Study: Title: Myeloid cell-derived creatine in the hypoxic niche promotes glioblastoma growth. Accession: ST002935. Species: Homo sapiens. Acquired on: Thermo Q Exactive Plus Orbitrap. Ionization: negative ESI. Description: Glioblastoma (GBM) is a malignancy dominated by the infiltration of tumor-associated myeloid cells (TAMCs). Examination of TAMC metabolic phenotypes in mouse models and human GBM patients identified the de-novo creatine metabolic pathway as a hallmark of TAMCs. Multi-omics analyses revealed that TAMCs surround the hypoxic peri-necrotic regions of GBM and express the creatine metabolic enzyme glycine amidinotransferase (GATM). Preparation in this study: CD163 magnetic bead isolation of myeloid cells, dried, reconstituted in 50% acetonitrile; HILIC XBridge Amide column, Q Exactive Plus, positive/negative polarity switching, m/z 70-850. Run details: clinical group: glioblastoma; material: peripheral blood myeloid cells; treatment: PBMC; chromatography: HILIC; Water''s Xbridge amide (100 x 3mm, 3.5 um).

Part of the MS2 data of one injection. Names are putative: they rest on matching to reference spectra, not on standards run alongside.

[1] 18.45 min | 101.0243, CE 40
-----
[57.0343,23] [C3H5O- (loss of CO2)]
[59.0137,100] [C2H3O2- (loss of C2H2O)]
[73.0296,20] [C3H5O2- (loss of CO)]
[97.9033,11]
-----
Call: C4H5O3-; most likely C4H6O3 as [M-H]-. No structure assigned.
Candidates for C4H6O3 [M-H]-, with the chance of each: Acetic anhydride, CC(=O)OC(C)=O, p=0.20; 3,4-dihydroxybut-3-en-2-one, CC(=O)C(O)=CO, p=0.17; Methyl pyruvate, COC(=O)C(C)=O, p=0.04; other, p=0.59

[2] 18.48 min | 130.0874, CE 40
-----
[86.0617,1] [C4H8NO- (loss of C2H4O)]
[88.0406,4] [C3H6NO2- (loss of C3H6)]
[130.0874,100] [precursor]
-----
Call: Composition C6H12NO2-; not identified further. Likely class: Carboxylic acids and derivatives.

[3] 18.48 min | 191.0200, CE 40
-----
[59.0137,73] [C2H3O2- (loss of C4H4O5)]
[75.9988,6]
[85.0299,36] [C4H5O2- (loss of C2H2O5)]
[87.0089,58] [C3H3O3- (loss of C3H4O4)]
[111.0087,100] [C5H3O3- (loss of CH4O4)]
[129.0190,13] [C5H5O4- (loss of CH2O3)]
[133.9303,7]
-----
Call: C6H8O7, [M-H]-: Citric acid or an isomer (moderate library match). O=C(O)CC(O)(CC(=O)O)C(=O)O. (Organic acids and derivatives > Carboxylic acids and derivatives)

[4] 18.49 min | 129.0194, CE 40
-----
[54.0843,21]
[85.0299,100] [C4H5O2- (loss of CO2)]
[96.9286,21]
-----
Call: C5H5O4-; most likely C5H6O4 as [M-H]-. No structure assigned.
Candidates for C5H6O4 [M-H]-, with the chance of each: Itaconic acid, C=C(CC(=O)O)C(=O)O, p=0.30; 3-(oxiran-2-yl)-3-oxopropanoic acid, O=C(O)CC(=O)C1CO1, p=0.10; other, p=0.60

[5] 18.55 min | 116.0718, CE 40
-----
[58.9706,1]
[59.0137,2] [C2H3O2- (loss of C3H7N)]
[72.0458,3] [C3H6NO- (loss of C2H4O)]
[73.0296,4] [C3H5O2- (loss of C2H5N)]
[74.0249,6] [C2H4NO2- (loss of C3H6)]
[88.0404,2] [C3H6NO2- (loss of C2H4)]
[89.0149,2]
[95.9089,1]
[98.0246,2]
[116.0717,100] [precursor]
-----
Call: Composition C5H10NO2-; not identified further. Likely class: Carboxylic acids and derivatives.

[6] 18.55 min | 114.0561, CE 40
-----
[66.0349,2] [C4H4N- (loss of CH4O2)]
[86.0253,2] [C3H4NO2- (loss of C2H4)]
[114.0560,100] [precursor]
-----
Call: [M-H]- of C5H9NO2: Proline, O=C(O)C1CCCN1, or an isomer much like it. Likely class: Carboxylic acids and derivatives.
Candidates for C5H9NO2 [M-H]-, with the chance of each: Proline, O=C(O)C1CCCN1, p=0.48; other, p=0.52

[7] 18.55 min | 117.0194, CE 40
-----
[59.0112,4]
[59.0137,26] [C2H3O2- (loss of C2H2O2)]
[59.0395,3]
[71.0503,8]
[73.0296,100] [C3H5O2- (loss of CO2)]
[75.0090,9] [C2H3O3- (loss of C2H2O)]
[99.0089,11] [C4H3O3- (loss of H2O)]
[117.0195,35] [precursor]
-----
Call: Composition C4H5O4-; not identified further.

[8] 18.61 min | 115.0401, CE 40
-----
[59.0137,41] [C2H3O2- (loss of C3H4O)]
[69.9826,16]
[71.0139,100] [C3H3O2- (loss of C2H4O)]
[71.0504,64] [C4H7O- (loss of CO2)]
[83.0977,16]
[115.0401,53] [precursor]
-----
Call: C5H7O3-; most likely C5H8O3 as [M-H]-. No structure assigned.
Candidates for C5H8O3 [M-H]-, with the chance of each: 5-oxopentanoate, O=CCCCC(=O)O, p=0.34; 4-methyloxetane-2-carboxylic acid, CC1CC(C(=O)O)O1, p=0.08; 4-hydroxy-2-oxopentanal, CC(O)CC(=O)C=O (in silico), p=0.03; other, p=0.55

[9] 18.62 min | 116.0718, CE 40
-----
[59.0137,100] [C2H3O2- (loss of C3H7N)]
[72.0092,3]
[74.0249,3]
-----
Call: Composition C5H10NO2-; not identified further.

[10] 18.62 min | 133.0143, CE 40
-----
[59.0136,43] [C2H3O2- (loss of C2H2O3)]
[71.0140,38] [C3H3O2- (loss of CH2O3)]
[72.9930,11] [C2HO3- (loss of C2H4O2)]
[96.9695,35]
[115.0036,100] [C4H3O4- (loss of H2O)]
[133.0143,38] [precursor]
-----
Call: Composition C4H5O5-; not identified further.

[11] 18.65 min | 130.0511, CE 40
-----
[51.0328,15]
[58.0295,19] [C2H4NO- (loss of C3H4O2)]
[86.0616,17] [C4H8NO- (loss of CO2)]
[88.0408,100] [C3H6NO2- (loss of C2H2O)]
[112.0401,17] [C5H6NO2- (loss of H2O)]
[114.0906,14]
[130.0509,46] [precursor]
-----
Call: Composition C5H8NO3-; not identified further. Likely class: Carboxylic acids and derivatives.

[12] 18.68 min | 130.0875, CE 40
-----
[58.0297,1] [C2H4NO- (loss of C4H8O)]
[65.0623,1]
[86.9760,1]
[88.0408,4] [C3H6NO2- (loss of C3H6)]
[130.0874,100] [precursor]
-----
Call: Composition C6H12NO2-; not identified further.
